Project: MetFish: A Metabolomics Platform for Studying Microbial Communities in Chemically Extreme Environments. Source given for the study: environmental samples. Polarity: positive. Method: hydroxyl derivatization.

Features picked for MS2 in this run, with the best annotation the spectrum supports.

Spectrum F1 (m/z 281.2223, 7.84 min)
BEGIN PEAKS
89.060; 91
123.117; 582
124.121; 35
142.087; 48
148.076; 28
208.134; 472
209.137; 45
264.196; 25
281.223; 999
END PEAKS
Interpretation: Composition C16H29N2O2+; not identified further. Confidence 1.00.
Chance of each structure for C16H28N2O2 [M+H]+: 0.14 CC(C)C1CC(=O)N(C2CC(C)(C)NC(C)(C)C2)C1=O; 0.08 CCCC1CC(=O)N(C2CC(C)(C)NC(C)(C)C2)C1=O; 0.78 not listed
Annotated peaks: 123.117 C9H15+; 142.087 C7H12NO2+; 148.076 C9H10NO+; 208.134 C12H18NO2+; 281.223 C16H29N2O2+ precursor

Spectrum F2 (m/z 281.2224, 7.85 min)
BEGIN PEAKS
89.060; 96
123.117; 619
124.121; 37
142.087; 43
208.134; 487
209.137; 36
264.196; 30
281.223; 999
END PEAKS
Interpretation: Composition C16H29N2O2+; not identified further. Confidence 1.00.
Chance of each structure for C16H28N2O2 [M+H]+: 0.14 CC(C)C1CC(=O)N(C2CC(C)(C)NC(C)(C)C2)C1=O; 0.08 CCCC1CC(=O)N(C2CC(C)(C)NC(C)(C)C2)C1=O; 0.78 not listed
Annotated peaks: 123.117 C9H15+; 142.087 C7H12NO2+; 208.134 C12H18NO2+; 264.196 C16H26NO2+; 281.223 C16H29N2O2+ precursor

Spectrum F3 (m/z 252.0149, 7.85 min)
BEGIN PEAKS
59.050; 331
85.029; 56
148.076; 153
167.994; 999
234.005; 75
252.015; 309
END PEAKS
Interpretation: Tentative composition C11H10NO2S2+. Confidence 0.81.
Annotated peaks: 85.029 C4H5O2+; 148.076 C9H10NO+; 167.994 C7H6NS2+; 234.005 C11H8NOS2+; 252.015 C11H10NO2S2+ precursor

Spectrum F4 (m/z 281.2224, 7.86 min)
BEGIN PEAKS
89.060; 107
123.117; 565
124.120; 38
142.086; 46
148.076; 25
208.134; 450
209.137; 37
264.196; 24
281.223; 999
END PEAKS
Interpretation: Composition C16H29N2O2+; not identified further. Confidence 1.00.
Chance of each structure for C16H28N2O2 [M+H]+: 0.14 CC(C)C1CC(=O)N(C2CC(C)(C)NC(C)(C)C2)C1=O; 0.08 CCCC1CC(=O)N(C2CC(C)(C)NC(C)(C)C2)C1=O; 0.78 not listed
Annotated peaks: 123.117 C9H15+; 142.086 C7H12NO2+; 148.076 C9H10NO+; 208.134 C12H18NO2+; 264.196 C16H26NO2+; 281.223 C16H29N2O2+ precursor

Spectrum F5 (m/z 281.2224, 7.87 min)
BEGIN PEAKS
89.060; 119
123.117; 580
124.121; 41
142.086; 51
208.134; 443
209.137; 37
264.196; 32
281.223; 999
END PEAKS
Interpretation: Composition C16H29N2O2+; not identified further. Confidence 1.00.
Chance of each structure for C16H28N2O2 [M+H]+: 0.14 CC(C)C1CC(=O)N(C2CC(C)(C)NC(C)(C)C2)C1=O; 0.08 CCCC1CC(=O)N(C2CC(C)(C)NC(C)(C)C2)C1=O; 0.78 not listed
Annotated peaks: 123.117 C9H15+; 142.086 C7H12NO2+; 208.134 C12H18NO2+; 281.223 C16H29N2O2+ precursor

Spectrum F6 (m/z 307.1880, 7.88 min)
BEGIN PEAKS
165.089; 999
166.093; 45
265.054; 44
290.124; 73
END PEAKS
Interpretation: Composition C16H28NaO4+; not identified further. Confidence 0.94.
Annotated peaks: 165.089 C8H14NaO2+

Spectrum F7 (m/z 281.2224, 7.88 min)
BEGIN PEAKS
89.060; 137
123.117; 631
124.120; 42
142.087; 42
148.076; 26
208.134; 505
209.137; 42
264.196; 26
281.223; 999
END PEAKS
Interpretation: Composition C16H29N2O2+; not identified further. Confidence 1.00.
Chance of each structure for C16H28N2O2 [M+H]+: 0.14 CC(C)C1CC(=O)N(C2CC(C)(C)NC(C)(C)C2)C1=O; 0.08 CCCC1CC(=O)N(C2CC(C)(C)NC(C)(C)C2)C1=O; 0.78 not listed
Annotated peaks: 123.117 C9H15+; 142.087 C7H12NO2+; 148.076 C9H10NO+; 208.134 C12H18NO2+; 281.223 C16H29N2O2+ precursor

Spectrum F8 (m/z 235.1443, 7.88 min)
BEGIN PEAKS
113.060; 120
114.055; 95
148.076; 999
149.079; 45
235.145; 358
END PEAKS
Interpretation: Ion C13H19N2O2+, likely [M+H]+ of C13H18N2O2; structure open. Confidence 0.99.
Chance of each structure for C13H18N2O2 [M+H]+: 0.18 [4-(dimethylamino)phenyl]-morpholin-4-ylmethanone, CN(C)c1ccc(C(=O)N2CCOCC2)cc1; 0.05 [3-(dimethylamino)phenyl]-morpholin-4-ylmethanone, CN(C)c1cccc(C(=O)N2CCOCC2)c1; 0.77 not listed
Annotated peaks: 113.060 C6H9O2+; 114.055 C5H8NO2+; 148.076 C9H10NO+; 235.145 C13H19N2O2+ precursor

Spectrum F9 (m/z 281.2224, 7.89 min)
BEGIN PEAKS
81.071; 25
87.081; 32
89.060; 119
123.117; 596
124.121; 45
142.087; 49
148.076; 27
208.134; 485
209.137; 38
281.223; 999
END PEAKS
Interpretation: Composition C16H29N2O2+; not identified further. Confidence 1.00.
Chance of each structure for C16H28N2O2 [M+H]+: 0.14 CC(C)C1CC(=O)N(C2CC(C)(C)NC(C)(C)C2)C1=O; 0.08 CCCC1CC(=O)N(C2CC(C)(C)NC(C)(C)C2)C1=O; 0.78 not listed
Annotated peaks: 81.071 C6H9+; 87.081 C5H11O+; 123.117 C9H15+; 142.087 C7H12NO2+; 148.076 C9H10NO+; 208.134 C12H18NO2+; 281.223 C16H29N2O2+ precursor

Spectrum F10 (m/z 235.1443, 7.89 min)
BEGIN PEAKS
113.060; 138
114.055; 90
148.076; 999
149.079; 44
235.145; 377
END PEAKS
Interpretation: Ion C13H19N2O2+, likely [M+H]+ of C13H18N2O2; structure open. Confidence 0.99.
Chance of each structure for C13H18N2O2 [M+H]+: 0.18 [4-(dimethylamino)phenyl]-morpholin-4-ylmethanone, CN(C)c1ccc(C(=O)N2CCOCC2)cc1; 0.05 [3-(dimethylamino)phenyl]-morpholin-4-ylmethanone, CN(C)c1cccc(C(=O)N2CCOCC2)c1; 0.77 not listed
Annotated peaks: 113.060 C6H9O2+; 114.055 C5H8NO2+; 148.076 C9H10NO+; 235.145 C13H19N2O2+ precursor

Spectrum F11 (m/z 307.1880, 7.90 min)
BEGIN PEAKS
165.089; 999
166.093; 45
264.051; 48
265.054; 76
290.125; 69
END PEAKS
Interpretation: Composition C16H28NaO4+; not identified further. Confidence 0.94.
Annotated peaks: 165.089 C8H14NaO2+

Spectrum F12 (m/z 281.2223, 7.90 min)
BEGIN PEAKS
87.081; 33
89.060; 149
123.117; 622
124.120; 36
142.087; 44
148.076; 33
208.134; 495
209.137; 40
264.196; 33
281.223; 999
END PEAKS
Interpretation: Composition C16H29N2O2+; not identified further. Confidence 1.00.
Chance of each structure for C16H28N2O2 [M+H]+: 0.14 CC(C)C1CC(=O)N(C2CC(C)(C)NC(C)(C)C2)C1=O; 0.08 CCCC1CC(=O)N(C2CC(C)(C)NC(C)(C)C2)C1=O; 0.78 not listed
Annotated peaks: 87.081 C5H11O+; 123.117 C9H15+; 142.087 C7H12NO2+; 148.076 C9H10NO+; 208.134 C12H18NO2+; 281.223 C16H29N2O2+ precursor

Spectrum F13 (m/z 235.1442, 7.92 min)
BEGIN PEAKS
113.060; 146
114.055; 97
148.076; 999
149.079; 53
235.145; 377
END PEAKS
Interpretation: Ion C13H19N2O2+, likely [M+H]+ of C13H18N2O2; structure open. Confidence 0.99.
Chance of each structure for C13H18N2O2 [M+H]+: 0.18 [4-(dimethylamino)phenyl]-morpholin-4-ylmethanone, CN(C)c1ccc(C(=O)N2CCOCC2)cc1; 0.05 [3-(dimethylamino)phenyl]-morpholin-4-ylmethanone, CN(C)c1cccc(C(=O)N2CCOCC2)c1; 0.77 not listed
Annotated peaks: 113.060 C6H9O2+; 114.055 C5H8NO2+; 148.076 C9H10NO+; 235.145 C13H19N2O2+ precursor

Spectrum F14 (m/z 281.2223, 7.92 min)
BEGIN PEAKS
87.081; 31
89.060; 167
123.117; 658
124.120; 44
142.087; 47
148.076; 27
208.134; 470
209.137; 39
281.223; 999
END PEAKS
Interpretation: Composition C16H29N2O2+; not identified further. Confidence 1.00.
Chance of each structure for C16H28N2O2 [M+H]+: 0.14 CC(C)C1CC(=O)N(C2CC(C)(C)NC(C)(C)C2)C1=O; 0.08 CCCC1CC(=O)N(C2CC(C)(C)NC(C)(C)C2)C1=O; 0.78 not listed
Annotated peaks: 87.081 C5H11O+; 123.117 C9H15+; 142.087 C7H12NO2+; 148.076 C9H10NO+; 208.134 C12H18NO2+; 281.223 C16H29N2O2+ precursor

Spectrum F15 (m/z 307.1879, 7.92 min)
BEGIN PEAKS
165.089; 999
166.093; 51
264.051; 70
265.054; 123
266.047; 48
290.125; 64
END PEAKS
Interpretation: Composition C16H28NaO4+; not identified further. Confidence 0.94.
Annotated peaks: 165.089 C8H14NaO2+

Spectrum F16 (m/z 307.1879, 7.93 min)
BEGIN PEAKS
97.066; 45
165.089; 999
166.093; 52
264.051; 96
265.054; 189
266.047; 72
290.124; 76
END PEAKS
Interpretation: Composition C16H28NaO4+; not identified further. Confidence 0.94.
Annotated peaks: 97.066 C6H9O+; 165.089 C8H14NaO2+

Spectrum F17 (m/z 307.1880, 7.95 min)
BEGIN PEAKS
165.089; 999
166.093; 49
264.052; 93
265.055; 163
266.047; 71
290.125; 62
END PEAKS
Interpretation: Composition C16H28NaO4+; not identified further. Confidence 0.94.
Annotated peaks: 165.089 C8H14NaO2+

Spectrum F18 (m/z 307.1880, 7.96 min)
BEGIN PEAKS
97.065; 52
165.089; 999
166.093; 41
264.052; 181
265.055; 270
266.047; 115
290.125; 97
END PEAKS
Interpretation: Composition C16H28NaO4+; not identified further. Confidence 0.94.
Annotated peaks: 97.065 C6H9O+; 165.089 C8H14NaO2+

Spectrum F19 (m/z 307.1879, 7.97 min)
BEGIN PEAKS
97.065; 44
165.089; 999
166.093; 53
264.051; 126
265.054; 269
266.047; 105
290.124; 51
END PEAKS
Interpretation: Composition C16H28NaO4+; not identified further. Confidence 0.94.
Annotated peaks: 97.065 C6H9O+; 165.089 C8H14NaO2+

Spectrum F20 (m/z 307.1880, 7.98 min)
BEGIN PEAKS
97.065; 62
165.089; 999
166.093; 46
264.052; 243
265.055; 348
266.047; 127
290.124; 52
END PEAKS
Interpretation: Composition C16H28NaO4+; not identified further. Confidence 0.94.
Annotated peaks: 97.065 C6H9O+; 165.089 C8H14NaO2+
